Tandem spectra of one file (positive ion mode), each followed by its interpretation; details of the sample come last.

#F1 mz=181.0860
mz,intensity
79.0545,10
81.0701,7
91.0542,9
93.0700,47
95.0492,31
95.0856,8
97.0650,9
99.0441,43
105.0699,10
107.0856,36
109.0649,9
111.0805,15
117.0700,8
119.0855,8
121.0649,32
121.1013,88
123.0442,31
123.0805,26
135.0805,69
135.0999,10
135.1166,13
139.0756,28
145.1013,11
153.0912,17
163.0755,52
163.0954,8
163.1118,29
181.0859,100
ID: Composition C10H13O3+; not identified further. Elutes at 894 s.
Peak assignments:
  181.0859 precursor
  163.0755 C10H11O2+ (loss of H2O)
  123.0442 C7H7O2+ (loss of C3H6O)
  119.0855 C9H11+ (loss of CH2O3)
  117.0700 C9H9+ (loss of CH2O2 + H2O)
  111.0805 C7H11O+ (loss of C3H2O2)
  109.0649 C7H9O+ (loss of C3H4O2)
  107.0856 C8H11+ (loss of C2H2O3)
  105.0699 C8H9+ (loss of C2H4O3)
  99.0441 C5H7O2+ (loss of C5H6O)
  97.0650 C6H9O+ (loss of C4H4O2)
  95.0856 C7H11+ (loss of C3H2O3)
  95.0492 C6H7O+ (loss of C4H6O2)
  93.0700 C7H9+ (loss of C3H4O3)
  91.0542 C7H7+ (loss of C3H6O3)
  81.0701 C6H9+
  79.0545 C6H7+

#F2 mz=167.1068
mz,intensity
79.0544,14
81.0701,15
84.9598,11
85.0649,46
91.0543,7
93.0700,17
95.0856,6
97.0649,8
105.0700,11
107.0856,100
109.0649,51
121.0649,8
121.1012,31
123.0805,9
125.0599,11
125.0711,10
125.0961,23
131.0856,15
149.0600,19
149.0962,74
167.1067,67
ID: Composition C10H15O2+; not identified further. May be an in-source fragment. Elutes at 894 s.
Peak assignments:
  131.0856 C10H11+ (loss of 2 H2O)
  109.0649 C7H9O+ (loss of C3H6O)
  107.0856 C8H11+ (loss of C2H4O2)
  105.0700 C8H9+ (loss of C2H6O2)
  97.0649 C6H9O+ (loss of C4H6O)
  95.0856 C7H11+ (loss of C3H4O2)
  93.0700 C7H9+ (loss of C3H6O2)
  91.0543 C7H7+ (loss of C3H8O2)
  85.0649 C5H9O+ (loss of C5H6O)
  81.0701 C6H9+ (loss of C4H6O2)
  79.0544 C6H7+ (loss of C4H8O2)

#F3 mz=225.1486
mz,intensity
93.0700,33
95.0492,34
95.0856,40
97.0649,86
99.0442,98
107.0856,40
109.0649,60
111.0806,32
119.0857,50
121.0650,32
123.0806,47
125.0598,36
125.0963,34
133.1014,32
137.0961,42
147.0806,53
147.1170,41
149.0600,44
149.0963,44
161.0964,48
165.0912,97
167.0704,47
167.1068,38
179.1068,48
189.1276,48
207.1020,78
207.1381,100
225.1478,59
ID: Composition C13H21O3+; not identified further. Elutes at 892 s.
Peak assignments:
  225.1478 precursor
  207.1381 C13H19O2+ (loss of H2O)
  189.1276 C13H17O+ (loss of 2 H2O)
  179.1068 C11H15O2+ (loss of C2H6O)
  167.0704 C9H11O3+ (loss of C4H10)
  161.0964 C11H13O+ (loss of C2H8O2)
  147.1170 C11H15+ (loss of C2H6O3)
  147.0806 C10H11O+ (loss of C3H10O2)
  119.0857 C9H11+
  111.0806 C7H11O+
  109.0649 C7H9O+
  107.0856 C8H11+
  99.0442 C5H7O2+
  97.0649 C6H9O+
  95.0856 C7H11+
  95.0492 C6H7O+
  93.0700 C7H9+

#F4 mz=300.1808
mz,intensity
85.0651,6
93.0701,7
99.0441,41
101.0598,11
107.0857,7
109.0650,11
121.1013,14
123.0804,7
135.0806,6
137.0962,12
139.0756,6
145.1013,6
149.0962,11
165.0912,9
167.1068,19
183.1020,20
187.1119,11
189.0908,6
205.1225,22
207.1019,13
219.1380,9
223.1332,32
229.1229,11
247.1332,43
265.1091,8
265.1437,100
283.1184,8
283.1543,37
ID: Likely formula C15H22O5 ([M+NH4]+, ion C15H26NO5+). Elutes at 893 s.
Peak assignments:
  283.1543 C15H23O5+ (loss of NH3)
  265.1437 C15H21O4+ (loss of H2O + NH3)
  247.1332 C15H19O3+ (loss of 2 H2O + NH3)
  229.1229 C15H17O2+ (loss of H9NO3)
  223.1332 C13H19O3+ (loss of C2H7NO2)
  219.1380 C14H19O2+ (loss of CH7NO3)
  207.1019 C12H15O3+ (loss of C3H11NO2)
  205.1225 C13H17O2+ (loss of C2H9NO3)
  189.0908 C12H13O2+
  187.1119 C13H15O+
  183.1020 C10H15O3+
  109.0650 C7H9O+
  107.0857 C8H11+
  101.0598 C5H9O2+
  99.0441 C5H7O2+
  93.0701 C7H9+
  85.0651 C5H9O+

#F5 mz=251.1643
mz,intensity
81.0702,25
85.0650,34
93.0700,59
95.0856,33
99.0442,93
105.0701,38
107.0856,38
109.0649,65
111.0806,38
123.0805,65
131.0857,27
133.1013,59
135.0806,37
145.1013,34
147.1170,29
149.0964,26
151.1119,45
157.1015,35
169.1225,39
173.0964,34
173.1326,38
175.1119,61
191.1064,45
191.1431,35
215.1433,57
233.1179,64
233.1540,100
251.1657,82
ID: Composition C15H23O3+; not identified further. Elutes at 891 s.
Peak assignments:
  251.1657 precursor
  233.1540 C15H21O2+ (loss of H2O)
  215.1433 C15H19O+ (loss of 2 H2O)
  191.1431 C13H19O+ (loss of C2H4O2)
  191.1064 C12H15O2+ (loss of C3H8O)
  175.1119 C12H15O+ (loss of C3H8O2)
  173.1326 C13H17+ (loss of C2H6O3)
  173.0964 C12H13O+ (loss of C3H10O2)
  169.1225 C10H17O2+ (loss of C5H6O)
  157.1015 C12H13+ (loss of C3H10O3)
  147.1170 C11H15+
  131.0857 C10H11+
  111.0806 C7H11O+
  109.0649 C7H9O+
  107.0856 C8H11+
  105.0701 C8H9+
  99.0442 C5H7O2+
  95.0856 C7H11+
  93.0700 C7H9+
  85.0650 C5H9O+
  81.0702 C6H9+

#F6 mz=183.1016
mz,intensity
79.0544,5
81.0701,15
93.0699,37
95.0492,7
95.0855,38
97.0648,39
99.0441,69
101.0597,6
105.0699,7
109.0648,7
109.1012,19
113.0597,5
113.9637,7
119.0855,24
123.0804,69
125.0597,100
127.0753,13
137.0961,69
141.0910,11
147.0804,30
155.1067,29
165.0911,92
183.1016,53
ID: Composition C10H15O3+; not identified further. Elutes at 891 s.
Peak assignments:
  183.1016 precursor
  155.1067 C9H15O2+ (loss of CO)
  147.0804 C10H11O+ (loss of 2 H2O)
  141.0910 C8H13O2+ (loss of C2H2O)
  119.0855 C9H11+ (loss of CH2O2 + H2O)
  113.0597 C6H9O2+ (loss of C4H6O)
  109.1012 C8H13+ (loss of C2H2O3)
  109.0648 C7H9O+ (loss of C3H6O2)
  105.0699 C8H9+ (loss of C2H6O3)
  101.0597 C5H9O2+ (loss of C5H6O)
  99.0441 C5H7O2+ (loss of C5H8O)
  97.0648 C6H9O+ (loss of C4H6O2)
  95.0855 C7H11+ (loss of C3H4O3)
  95.0492 C6H7O+ (loss of C4H8O2)
  93.0699 C7H9+ (loss of C3H6O3)
  81.0701 C6H9+
  79.0544 C6H7+

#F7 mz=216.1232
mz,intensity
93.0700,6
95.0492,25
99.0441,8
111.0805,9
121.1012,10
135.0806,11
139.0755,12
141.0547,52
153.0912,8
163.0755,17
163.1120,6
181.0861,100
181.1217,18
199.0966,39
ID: Likely formula C10H14O4 ([M+NH4]+, ion C10H18NO4+). Elutes at 892 s.
Peak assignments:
  199.0966 C10H15O4+ (loss of NH3)
  181.0861 C10H13O3+ (loss of H2O + NH3)
  163.0755 C10H11O2+ (loss of 2 H2O + NH3)
  141.0547 C7H9O3+ (loss of C3H9NO)
  111.0805 C7H11O+
  99.0441 C5H7O2+
  95.0492 C6H7O+
  93.0700 C7H9+

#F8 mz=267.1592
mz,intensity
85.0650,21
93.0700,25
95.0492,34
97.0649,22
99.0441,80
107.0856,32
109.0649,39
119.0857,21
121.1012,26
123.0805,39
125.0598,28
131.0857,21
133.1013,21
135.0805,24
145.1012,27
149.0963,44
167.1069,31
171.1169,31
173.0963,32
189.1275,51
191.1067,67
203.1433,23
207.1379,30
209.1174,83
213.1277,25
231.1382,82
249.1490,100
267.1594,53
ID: Composition C15H23O4+; not identified further. Elutes at 892 s.
Peak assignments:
  267.1594 precursor
  249.1490 C15H21O3+ (loss of H2O)
  231.1382 C15H19O2+ (loss of 2 H2O)
  213.1277 C15H17O+ (loss of 3 H2O)
  209.1174 C12H17O3+ (loss of C3H6O)
  207.1379 C13H19O2+ (loss of C2H4O2)
  203.1433 C14H19O+ (loss of CH2O2 + H2O)
  191.1067 C12H15O2+ (loss of C3H8O2)
  189.1275 C13H17O+ (loss of C2H6O3)
  173.0963 C12H13O+ (loss of C3H10O3)
  171.1169 C13H15+ (loss of C2H8O4)
  131.0857 C10H11+
  119.0857 C9H11+
  109.0649 C7H9O+
  107.0856 C8H11+
  99.0441 C5H7O2+
  97.0649 C6H9O+
  95.0492 C6H7O+
  93.0700 C7H9+
  85.0650 C5H9O+

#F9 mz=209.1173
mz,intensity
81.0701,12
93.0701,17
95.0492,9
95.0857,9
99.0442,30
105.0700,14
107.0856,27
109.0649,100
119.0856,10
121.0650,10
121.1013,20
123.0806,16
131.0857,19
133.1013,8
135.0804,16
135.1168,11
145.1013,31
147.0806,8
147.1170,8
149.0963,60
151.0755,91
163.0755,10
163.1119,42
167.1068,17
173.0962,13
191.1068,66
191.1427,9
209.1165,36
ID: Composition C12H17O3+; not identified further. Elutes at 893 s.
Peak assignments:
  209.1165 precursor
  191.1068 C12H15O2+ (loss of H2O)
  173.0962 C12H13O+ (loss of 2 H2O)
  163.1119 C11H15O+ (loss of CH2O2)
  163.0755 C10H11O2+ (loss of C2H6O)
  151.0755 C9H11O2+ (loss of C3H6O)
  147.1170 C11H15+ (loss of CH2O3)
  147.0806 C10H11O+ (loss of C2H6O2)
  135.1168 C10H15+ (loss of C2H2O3)
  131.0857 C10H11+ (loss of C2H6O3)
  119.0856 C9H11+ (loss of C3H6O3)
  109.0649 C7H9O+
  107.0856 C8H11+
  105.0700 C8H9+
  99.0442 C5H7O2+
  95.0857 C7H11+
  95.0492 C6H7O+
  93.0701 C7H9+
  81.0701 C6H9+

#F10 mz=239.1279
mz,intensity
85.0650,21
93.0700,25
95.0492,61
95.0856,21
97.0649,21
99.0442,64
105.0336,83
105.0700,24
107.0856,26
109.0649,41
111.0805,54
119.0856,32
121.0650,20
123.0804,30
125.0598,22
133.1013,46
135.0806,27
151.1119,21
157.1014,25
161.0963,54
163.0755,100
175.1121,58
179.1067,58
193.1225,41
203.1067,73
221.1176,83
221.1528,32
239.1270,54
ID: Likely formula C13H18O4 ([M+H]+, ion C13H19O4+). Elutes at 890 s.
Peak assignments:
  239.1270 precursor
  221.1176 C13H17O3+ (loss of H2O)
  203.1067 C13H15O2+ (loss of 2 H2O)
  193.1225 C12H17O2+ (loss of CH2O2)
  179.1067 C11H15O2+ (loss of C2H4O2)
  175.1121 C12H15O+ (loss of CH2O2 + H2O)
  163.0755 C10H11O2+ (loss of C3H8O2)
  161.0963 C11H13O+ (loss of C2H6O3)
  157.1014 C12H13+ (loss of CH6O4)
  119.0856 C9H11+
  111.0805 C7H11O+
  109.0649 C7H9O+
  107.0856 C8H11+
  105.0700 C8H9+
  105.0336 C7H5O+
  99.0442 C5H7O2+
  97.0649 C6H9O+
  95.0856 C7H11+
  95.0492 C6H7O+
  93.0700 C7H9+
  85.0650 C5H9O+

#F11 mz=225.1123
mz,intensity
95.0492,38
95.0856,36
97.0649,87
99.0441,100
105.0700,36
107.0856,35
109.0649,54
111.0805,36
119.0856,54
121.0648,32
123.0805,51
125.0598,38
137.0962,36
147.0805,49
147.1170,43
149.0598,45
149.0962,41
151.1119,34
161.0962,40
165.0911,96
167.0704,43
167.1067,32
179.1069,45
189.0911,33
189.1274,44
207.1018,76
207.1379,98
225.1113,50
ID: Composition C12H17O4+; not identified further. Elutes at 891 s.
Peak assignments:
  225.1113 precursor
  207.1018 C12H15O3+ (loss of H2O)
  189.0911 C12H13O2+ (loss of 2 H2O)
  179.1069 C11H15O2+ (loss of CH2O2)
  167.0704 C9H11O3+ (loss of C3H6O)
  161.0962 C11H13O+ (loss of CH2O2 + H2O)
  149.0598 C9H9O2+ (loss of C3H8O2)
  147.1170 C11H15+ (loss of CH2O4)
  147.0805 C10H11O+ (loss of C2H6O3)
  119.0856 C9H11+
  111.0805 C7H11O+
  109.0649 C7H9O+
  107.0856 C8H11+
  105.0700 C8H9+
  99.0441 C5H7O2+
  97.0649 C6H9O+
  95.0856 C7H11+
  95.0492 C6H7O+

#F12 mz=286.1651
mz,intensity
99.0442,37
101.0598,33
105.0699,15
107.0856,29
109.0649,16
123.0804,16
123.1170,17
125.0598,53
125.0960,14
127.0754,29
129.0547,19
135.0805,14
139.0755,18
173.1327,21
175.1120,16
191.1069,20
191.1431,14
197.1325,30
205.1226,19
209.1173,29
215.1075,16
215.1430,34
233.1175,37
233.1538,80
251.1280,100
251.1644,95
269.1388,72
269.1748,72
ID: Likely formula C14H20O5 ([M+NH4]+, ion C14H24NO5+). Elutes at 892 s.
Peak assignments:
  269.1388 C14H21O5+ (loss of NH3)
  251.1280 C14H19O4+ (loss of H2O + NH3)
  233.1175 C14H17O3+ (loss of 2 H2O + NH3)
  215.1075 C14H15O2+ (loss of H9NO3)
  209.1173 C12H17O3+ (loss of C2H7NO2)
  205.1226 C13H17O2+ (loss of CH7NO3)
  191.1431 C13H19O+ (loss of CH5NO4)
  191.1069 C12H15O2+ (loss of C2H9NO3)
  175.1120 C12H15O+
  173.1327 C13H17+
  129.0547 C6H9O3+
  123.1170 C9H15+
  109.0649 C7H9O+
  107.0856 C8H11+
  105.0699 C8H9+
  101.0598 C5H9O2+
  99.0442 C5H7O2+

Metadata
Source given for the study: environmental samples
MS platform: Q Exactive
Preparation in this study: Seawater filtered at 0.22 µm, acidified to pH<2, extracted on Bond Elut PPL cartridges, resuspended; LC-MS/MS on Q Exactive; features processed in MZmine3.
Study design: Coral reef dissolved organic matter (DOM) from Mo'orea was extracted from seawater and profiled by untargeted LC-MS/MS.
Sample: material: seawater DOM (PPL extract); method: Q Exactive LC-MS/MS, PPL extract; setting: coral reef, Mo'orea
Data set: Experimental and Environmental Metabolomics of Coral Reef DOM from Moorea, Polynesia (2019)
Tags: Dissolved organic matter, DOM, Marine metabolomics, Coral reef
